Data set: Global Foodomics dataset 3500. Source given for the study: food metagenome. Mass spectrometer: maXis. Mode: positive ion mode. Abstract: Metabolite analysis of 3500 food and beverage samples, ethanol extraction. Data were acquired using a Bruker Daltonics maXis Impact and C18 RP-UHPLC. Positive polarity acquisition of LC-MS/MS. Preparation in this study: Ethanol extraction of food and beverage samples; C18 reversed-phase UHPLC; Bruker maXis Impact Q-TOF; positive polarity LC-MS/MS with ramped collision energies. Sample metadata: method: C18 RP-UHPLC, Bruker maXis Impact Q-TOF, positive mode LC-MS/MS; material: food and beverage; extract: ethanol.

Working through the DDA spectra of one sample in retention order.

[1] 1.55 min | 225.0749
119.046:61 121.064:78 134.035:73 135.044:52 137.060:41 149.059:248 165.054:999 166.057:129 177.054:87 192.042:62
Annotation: Likely formula C11H12O5 ([M+H]+, ion C11H13O5+). Estimated probability 0.96.
Structure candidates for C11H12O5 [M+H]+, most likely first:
3-(7-methoxy-1,3-benzodioxol-5-yl)propanoic acid, COc1cc(CCC(=O)O)cc2c1OCO2 (in silico): 0.20
something else: 0.80
Annotated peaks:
177.054 = C10H9O3+
165.054 = C9H9O3+
149.059 = C9H9O2+
137.060 = C8H9O2+
135.044 = C8H7O2+
121.064 = C8H9O+

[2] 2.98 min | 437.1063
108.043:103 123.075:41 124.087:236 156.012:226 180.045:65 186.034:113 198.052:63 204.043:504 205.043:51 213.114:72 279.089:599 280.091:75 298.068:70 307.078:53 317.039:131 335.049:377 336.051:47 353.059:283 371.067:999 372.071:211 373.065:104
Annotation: Not annotated.

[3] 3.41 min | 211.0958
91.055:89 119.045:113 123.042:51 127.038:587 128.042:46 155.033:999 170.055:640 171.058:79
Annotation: Likely formula C11H14O4 ([M+H]+, ion C11H15O4+). Estimated probability 0.99.
Annotated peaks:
170.055 = C8H10O4+•
155.033 = C7H7O4+
127.038 = C6H7O3+
91.055 = C7H7+

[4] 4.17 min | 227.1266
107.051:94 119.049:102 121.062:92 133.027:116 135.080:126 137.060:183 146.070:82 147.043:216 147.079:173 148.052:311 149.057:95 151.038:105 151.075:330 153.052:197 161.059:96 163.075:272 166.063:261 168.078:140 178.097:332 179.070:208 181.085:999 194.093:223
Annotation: Likely formula C12H18O4 ([M+H]+, ion C12H19O4+). Estimated probability 1.00.
Structure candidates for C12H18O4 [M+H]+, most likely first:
3-(3,4,5-trimethoxyphenyl)propan-1-ol, COc1cc(CCCO)cc(OC)c1OC: 0.36
something else: 0.64
Annotated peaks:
194.093 = C11H14O3+•
181.085 = C10H13O3+
179.070 = C10H11O3+
178.097 = C11H14O2+•
168.078 = C9H12O3+•
163.075 = C10H11O2+
161.059 = C10H9O2+
151.075 = C9H11O2+
148.052 = C9H8O2+•
147.079 = C10H11O+
147.043 = C9H7O2+
137.060 = C8H9O2+
135.080 = C9H11O+
119.049 = C8H7O+

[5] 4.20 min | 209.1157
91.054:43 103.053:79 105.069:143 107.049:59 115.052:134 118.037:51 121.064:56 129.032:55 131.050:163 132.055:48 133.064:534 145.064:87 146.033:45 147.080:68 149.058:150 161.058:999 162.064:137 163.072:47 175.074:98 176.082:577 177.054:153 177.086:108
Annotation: Likely formula C12H16O3 ([M+H]+, ion C12H17O3+). Estimated probability 0.93.
Structure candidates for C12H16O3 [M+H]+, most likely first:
Isoelemicin, CC=Cc1cc(OC)c(OC)c(OC)c1: 0.10
alpha-Asarone, CC=Cc1cc(OC)c(OC)cc1OC: 0.08
something else: 0.82
Annotated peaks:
176.082 = C11H12O2+•
175.074 = C11H11O2+
161.058 = C10H9O2+
149.058 = C9H9O2+
147.080 = C10H11O+
145.064 = C10H9O+
133.064 = C9H9O+
131.050 = C9H7O+
129.032 = C9H5O+
121.064 = C8H9O+
107.049 = C7H7O+
105.069 = C8H9+
103.053 = C8H7+
91.054 = C7H7+

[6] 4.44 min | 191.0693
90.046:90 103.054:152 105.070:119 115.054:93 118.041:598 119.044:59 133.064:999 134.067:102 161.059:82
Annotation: The ion is C11H11O3+. Estimated probability 1.00.
Annotated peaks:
161.059 = C10H9O2+
133.064 = C9H9O+
118.041 = C8H6O+•
115.054 = C9H7+
105.070 = C8H9+
103.054 = C8H7+

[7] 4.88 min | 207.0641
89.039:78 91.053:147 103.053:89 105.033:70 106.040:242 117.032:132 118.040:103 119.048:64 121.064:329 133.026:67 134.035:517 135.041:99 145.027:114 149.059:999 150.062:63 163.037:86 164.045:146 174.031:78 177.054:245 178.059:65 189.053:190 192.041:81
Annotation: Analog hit: Sinapaldehyde | COc1cc(C=CC=O)cc(OC)c1O | [M+H]+ | delta -2.0157 | -H2. Formula C11H10O4, [M+H]+. Treat the relationship as a lead only.
Annotated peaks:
189.053 = C11H9O3+
177.054 = C10H9O3+
164.045 = C9H8O3+•
163.037 = C9H7O3+
149.059 = C9H9O2+
145.027 = C9H5O2+
134.035 = C8H6O2+•
121.064 = C8H9O+
119.048 = C8H7O+
118.040 = C8H6O+•
117.032 = C8H5O+
106.040 = C7H6O+•
105.033 = C7H5O+
103.053 = C8H7+
91.053 = C7H7+
89.039 = C7H5+

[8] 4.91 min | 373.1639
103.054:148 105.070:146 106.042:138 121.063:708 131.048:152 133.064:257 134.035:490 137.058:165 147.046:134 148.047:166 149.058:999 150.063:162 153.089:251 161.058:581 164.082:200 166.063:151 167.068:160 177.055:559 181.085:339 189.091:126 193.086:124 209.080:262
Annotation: The ion is C21H25O6+. Estimated probability 0.99.
Structure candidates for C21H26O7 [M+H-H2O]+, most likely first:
COc1cc(C(O)C(C)Oc2c(OC)cc(C=CCO)cc2OC)ccc1O: 0.24
CC=Cc1cc(O)c(OC(C)C(O)c2cc(OC)c(O)c(OC)c2)c(OC)c1: 0.03
something else: 0.73
Annotated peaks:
209.080 = C11H13O4+
181.085 = C10H13O3+
177.055 = C10H9O3+
167.068 = C9H11O3+
166.063 = C9H10O3+•
164.082 = C10H12O2+•
153.089 = C9H13O2+
149.058 = C9H9O2+
137.058 = C8H9O2+
134.035 = C8H6O2+•
133.064 = C9H9O+
131.048 = C9H7O+
121.063 = C8H9O+
105.070 = C8H9+
103.054 = C8H7+

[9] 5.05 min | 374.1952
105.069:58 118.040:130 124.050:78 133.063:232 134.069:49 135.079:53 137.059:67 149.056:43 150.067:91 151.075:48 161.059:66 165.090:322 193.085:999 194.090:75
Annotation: Likely formula C21H24O5 ([M+NH4]+, ion C21H28NO5+). Estimated probability 0.99.
Annotated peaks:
193.085 = C11H13O3+
165.090 = C10H13O2+
161.059 = C10H9O2+
151.075 = C9H11O2+
137.059 = C8H9O2+
135.079 = C9H11O+
118.040 = C8H6O+•
105.069 = C8H9+

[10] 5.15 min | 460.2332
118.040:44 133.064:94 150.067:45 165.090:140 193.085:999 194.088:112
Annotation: Level 3: related to the [M+CH3CN+H]+ ion of Fragransin B2, COc1cc(C2OC(c3cc(OC)c(O)c(OC)c3)C(C)C2C)cc(OC)c1O, with +CH2 (+14.0157 Da). Ion C25H34NO7+, neutral C23H30O7. Most simply one more CH2 (methylated form or homolog), position undetermined. The scaffold is a hypothesis.
Annotated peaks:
193.085 = C11H13O3+
165.090 = C10H13O2+
133.064 = C9H9O+

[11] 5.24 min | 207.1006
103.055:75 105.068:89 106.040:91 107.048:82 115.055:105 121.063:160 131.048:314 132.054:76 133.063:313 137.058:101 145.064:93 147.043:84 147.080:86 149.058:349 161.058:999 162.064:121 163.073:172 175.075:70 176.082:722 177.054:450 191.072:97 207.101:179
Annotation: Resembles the [M+H-H2O]+ spectrum of 3,4,5-Trimethoxycinnamic acid (COc1cc(C=CC(=O)O)cc(OC)c1OC, m/z 221.0808); the precursor differs by +H2 -O. Ion formula C12H15O3+. Treat the relationship as a lead only.
Annotated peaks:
207.101 = precursor
177.054 = C10H9O3+
176.082 = C11H12O2+•
175.075 = C11H11O2+
161.058 = C10H9O2+
149.058 = C9H9O2+
147.080 = C10H11O+
147.043 = C9H7O2+
145.064 = C10H9O+
133.063 = C9H9O+
131.048 = C9H7O+
121.063 = C8H9O+
107.048 = C7H7O+
103.055 = C8H7+

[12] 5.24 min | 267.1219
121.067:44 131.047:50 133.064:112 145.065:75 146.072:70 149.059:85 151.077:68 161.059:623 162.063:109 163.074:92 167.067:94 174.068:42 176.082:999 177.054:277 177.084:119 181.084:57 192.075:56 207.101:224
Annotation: Likely formula C14H18O5 ([M+H]+, ion C14H19O5+). Estimated probability 0.99.
Structure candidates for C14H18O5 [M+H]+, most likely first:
3',4',5'-Trimethoxycinnamyl alcohol acetate, COc1cc(C=CCOC(C)=O)cc(OC)c1OC: 0.46
1-(3,4,5-trimethoxyphenyl)prop-2-enyl acetate, C=CC(OC(C)=O)c1cc(OC)c(OC)c(OC)c1: 0.05
something else: 0.49
Annotated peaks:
207.101 = C12H15O3+
181.084 = C10H13O3+
177.054 = C10H9O3+
176.082 = C11H12O2+•
163.074 = C10H11O2+
161.059 = C10H9O2+
149.059 = C9H9O2+
133.064 = C9H9O+

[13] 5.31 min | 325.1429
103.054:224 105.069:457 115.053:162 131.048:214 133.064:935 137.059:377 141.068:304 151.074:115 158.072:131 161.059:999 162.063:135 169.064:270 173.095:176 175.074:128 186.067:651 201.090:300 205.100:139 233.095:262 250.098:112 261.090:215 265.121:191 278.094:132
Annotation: The ion is C20H21O4+. Estimated probability 1.00.
Annotated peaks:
278.094 = C18H14O3+•
265.121 = C18H17O2+
261.090 = C18H13O2+
250.098 = C17H14O2+•
233.095 = C17H13O+
205.100 = C16H13+
201.090 = C13H13O2+
186.067 = C12H10O2+•
175.074 = C11H11O2+
173.095 = C12H13O+
169.064 = C12H9O+
161.059 = C10H9O2+
158.072 = C11H10O+•
151.074 = C9H11O2+
141.068 = C11H9+
137.059 = C8H9O2+
133.064 = C9H9O+
131.048 = C9H7O+
115.053 = C9H7+
105.069 = C8H9+
103.054 = C8H7+

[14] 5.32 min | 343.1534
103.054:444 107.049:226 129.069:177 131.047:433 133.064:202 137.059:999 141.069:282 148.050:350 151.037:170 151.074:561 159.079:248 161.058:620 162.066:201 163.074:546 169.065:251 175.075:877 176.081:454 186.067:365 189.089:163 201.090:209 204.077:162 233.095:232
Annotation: The ion is C20H23O5+. Estimated probability 1.00.
Annotated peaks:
233.095 = C17H13O+
204.077 = C12H12O3+•
201.090 = C13H13O2+
189.089 = C12H13O2+
186.067 = C12H10O2+•
176.081 = C11H12O2+•
175.075 = C11H11O2+
169.065 = C12H9O+
163.074 = C10H11O2+
162.066 = C10H10O2+•
161.058 = C10H9O2+
159.079 = C11H11O+
151.074 = C9H11O2+
151.037 = C8H7O3+
148.050 = C9H8O2+•
141.069 = C11H9+
137.059 = C8H9O2+
133.064 = C9H9O+
131.047 = C9H7O+
129.069 = C10H9+
107.049 = C7H7O+
103.054 = C8H7+

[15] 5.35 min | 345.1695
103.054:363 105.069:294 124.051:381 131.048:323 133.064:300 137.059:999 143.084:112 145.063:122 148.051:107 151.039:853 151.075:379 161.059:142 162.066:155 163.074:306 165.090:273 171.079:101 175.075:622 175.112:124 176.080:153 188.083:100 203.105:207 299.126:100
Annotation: The ion is C20H25O5+. Estimated probability 1.00.
Annotated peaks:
299.126 = C18H19O4+
203.105 = C13H15O2+
188.083 = C12H12O2+•
175.075 = C11H11O2+
171.079 = C12H11O+
165.090 = C10H13O2+
163.074 = C10H11O2+
162.066 = C10H10O2+•
161.059 = C10H9O2+
151.075 = C9H11O2+
151.039 = C8H7O3+
148.051 = C9H8O2+•
145.063 = C10H9O+
143.084 = C11H11+
137.059 = C8H9O2+
133.064 = C9H9O+
131.048 = C9H7O+
124.051 = C7H8O2+•
105.069 = C8H9+
103.054 = C8H7+

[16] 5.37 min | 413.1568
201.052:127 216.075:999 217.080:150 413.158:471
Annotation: Level 3: related to the [M+Na]+ ion of 4-[2-(2,6-dimethoxy-4-prop-2-enylphenoxy)-1-hydroxypropyl]-2-methoxyphenol, C=CCc1cc(OC)c(OC(C)C(O)c2ccc(O)c(OC)c2)c(OC)c1, with +O (+15.9949 Da). That gives C21H26O7 ([M+Na]+). Reads as an extra oxygen (hydroxylated or oxidized form).
Annotated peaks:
413.158 = precursor
216.075 = C11H13NaO3+•
201.052 = C10H10NaO3+

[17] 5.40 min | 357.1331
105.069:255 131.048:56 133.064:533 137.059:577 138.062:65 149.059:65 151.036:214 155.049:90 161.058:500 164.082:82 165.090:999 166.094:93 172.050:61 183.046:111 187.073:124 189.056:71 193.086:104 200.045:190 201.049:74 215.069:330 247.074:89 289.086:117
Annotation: The ion is C20H21O6+. Estimated probability 0.99.
Annotated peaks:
289.086 = C19H13O3+
247.074 = C17H11O2+
215.069 = C13H11O3+
200.045 = C12H8O3+•
193.086 = C11H13O3+
187.073 = C12H11O2+
165.090 = C10H13O2+
161.058 = C10H9O2+
155.049 = C11H7O+
149.059 = C9H9O2+
137.059 = C8H9O2+
133.064 = C9H9O+
131.048 = C9H7O+
105.069 = C8H9+

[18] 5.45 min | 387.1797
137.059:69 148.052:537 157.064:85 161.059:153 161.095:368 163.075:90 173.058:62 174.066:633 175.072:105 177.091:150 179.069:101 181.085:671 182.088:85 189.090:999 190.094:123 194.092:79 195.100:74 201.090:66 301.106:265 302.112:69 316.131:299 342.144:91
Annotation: Likely formula C22H26O6 ([M+H]+, ion C22H27O6+). Estimated probability 0.95.
Annotated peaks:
316.131 = C18H20O5+•
301.106 = C17H17O5+
201.090 = C13H13O2+
195.100 = C11H15O3+
189.090 = C12H13O2+
181.085 = C10H13O3+
179.069 = C10H11O3+
177.091 = C11H13O2+
174.066 = C11H10O2+•
173.058 = C11H9O2+
163.075 = C10H11O2+
161.095 = C11H13O+
161.059 = C10H9O2+
157.064 = C11H9O+
148.052 = C9H8O2+•
137.059 = C8H9O2+

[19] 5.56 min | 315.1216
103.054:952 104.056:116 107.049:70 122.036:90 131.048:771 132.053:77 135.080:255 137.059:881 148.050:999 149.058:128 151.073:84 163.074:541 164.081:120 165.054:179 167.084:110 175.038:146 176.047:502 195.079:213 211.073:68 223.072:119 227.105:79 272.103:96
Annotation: Likely formula C18H18O5 ([M+H]+, ion C18H19O5+). Estimated probability 0.98.
Annotated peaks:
227.105 = C15H15O2+
211.073 = C14H11O2+
195.079 = C14H11O+
176.047 = C10H8O3+•
175.038 = C10H7O3+
167.084 = C13H11+
165.054 = C9H9O3+
164.081 = C10H12O2+•
163.074 = C10H11O2+
149.058 = C9H9O2+
148.050 = C9H8O2+•
137.059 = C8H9O2+
135.080 = C9H11O+
131.048 = C9H7O+
107.049 = C7H7O+
103.054 = C8H7+

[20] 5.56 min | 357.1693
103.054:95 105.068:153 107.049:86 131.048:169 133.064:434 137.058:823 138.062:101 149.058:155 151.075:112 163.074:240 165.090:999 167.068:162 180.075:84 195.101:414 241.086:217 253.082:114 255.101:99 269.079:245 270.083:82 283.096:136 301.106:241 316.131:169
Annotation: The ion is C21H25O5+. Estimated probability 1.00.
Annotated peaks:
316.131 = C18H20O5+•
301.106 = C17H17O5+
283.096 = C17H15O4+
269.079 = C16H13O4+
255.101 = C16H15O3+
241.086 = C15H13O3+
195.101 = C11H15O3+
165.090 = C10H13O2+
163.074 = C10H11O2+
151.075 = C9H11O2+
137.058 = C8H9O2+
133.064 = C9H9O+
131.048 = C9H7O+
107.049 = C7H7O+
105.068 = C8H9+
103.054 = C8H7+

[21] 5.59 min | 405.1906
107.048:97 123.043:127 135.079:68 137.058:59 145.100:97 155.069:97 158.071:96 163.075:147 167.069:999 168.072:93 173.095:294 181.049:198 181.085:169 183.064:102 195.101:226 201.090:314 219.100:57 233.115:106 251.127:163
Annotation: C22H28O7, seen as [M+H]+. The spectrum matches Fragransin B2, COc1cc(C2OC(c3cc(OC)c(O)c(OC)c3)C(C)C2C)cc(OC)c1O (MSI level 2). A positional isomer or stereoisomer could give the same spectrum.
Annotated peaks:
251.127 = C14H19O4+ (piece *C1OC(c2cc(OC)c(O)c(OC)c2)C(C)C1C)
233.115 = C14H17O3+
219.100 = C13H15O3+
201.090 = C13H13O2+
195.101 = C11H15O3+
183.064 = C9H11O4+
181.085 = C10H13O3+
181.049 = C9H9O4+
173.095 = C12H13O+
167.069 = C9H11O3+
163.075 = C10H11O2+
155.069 = C8H11O3+ (piece *c1cc(OC)c(O)c(OC)c1)
145.100 = C11H13+
137.058 = C8H9O2+
135.079 = C9H11O+
123.043 = C7H7O2+
107.048 = C7H7O+

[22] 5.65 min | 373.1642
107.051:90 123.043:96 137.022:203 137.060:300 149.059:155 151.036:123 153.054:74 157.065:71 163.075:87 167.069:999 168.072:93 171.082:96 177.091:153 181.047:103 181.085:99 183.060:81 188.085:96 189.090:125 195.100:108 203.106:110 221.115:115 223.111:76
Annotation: The ion is C21H25O6+. Estimated probability 0.99.
Annotated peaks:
223.111 = C16H15O+
221.115 = C13H17O3+
203.106 = C13H15O2+
195.100 = C11H15O3+
189.090 = C12H13O2+
181.085 = C10H13O3+
177.091 = C11H13O2+
167.069 = C9H11O3+
163.075 = C10H11O2+
153.054 = C8H9O3+
149.059 = C9H9O2+
137.060 = C8H9O2+
137.022 = C7H5O3+
123.043 = C7H7O2+

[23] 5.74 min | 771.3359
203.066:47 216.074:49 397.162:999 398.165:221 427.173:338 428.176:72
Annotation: The ion is C42H52NaO12+. Estimated probability 0.94.
Annotated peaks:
203.066 = C10H12NaO3+

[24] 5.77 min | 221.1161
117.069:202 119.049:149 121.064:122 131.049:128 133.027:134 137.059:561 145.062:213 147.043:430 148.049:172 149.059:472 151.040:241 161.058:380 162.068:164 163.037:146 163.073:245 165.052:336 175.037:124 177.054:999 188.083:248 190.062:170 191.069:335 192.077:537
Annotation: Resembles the [M+H]+ spectrum of 3,4,5-trimethoxycinnamic aldehyde (COc1cc(C=CC=O)cc(OC)c1OC, m/z 223.0965); the precursor differs by +CH2 -O. That gives C13H16O3 ([M+H]+). The scaffold is a hypothesis.
Annotated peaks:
192.077 = C11H12O3+•
191.069 = C11H11O3+
188.083 = C12H12O2+•
177.054 = C10H9O3+
162.068 = C10H10O2+•
161.058 = C10H9O2+
149.059 = C9H9O2+
147.043 = C9H7O2+
137.059 = C8H9O2+
133.027 = C8H5O2+
131.049 = C9H7O+
121.064 = C8H9O+
119.049 = C8H7O+
117.069 = C9H9+

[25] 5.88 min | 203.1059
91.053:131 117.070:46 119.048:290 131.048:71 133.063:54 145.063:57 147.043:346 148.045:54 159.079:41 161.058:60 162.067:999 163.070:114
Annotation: The ion is C13H15O2+. Estimated probability 1.00.
Annotated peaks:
162.067 = C10H10O2+•
161.058 = C10H9O2+
159.079 = C11H11O+
147.043 = C9H7O2+
131.048 = C9H7O+
119.048 = C8H7O+
117.070 = C9H9+
91.053 = C7H7+
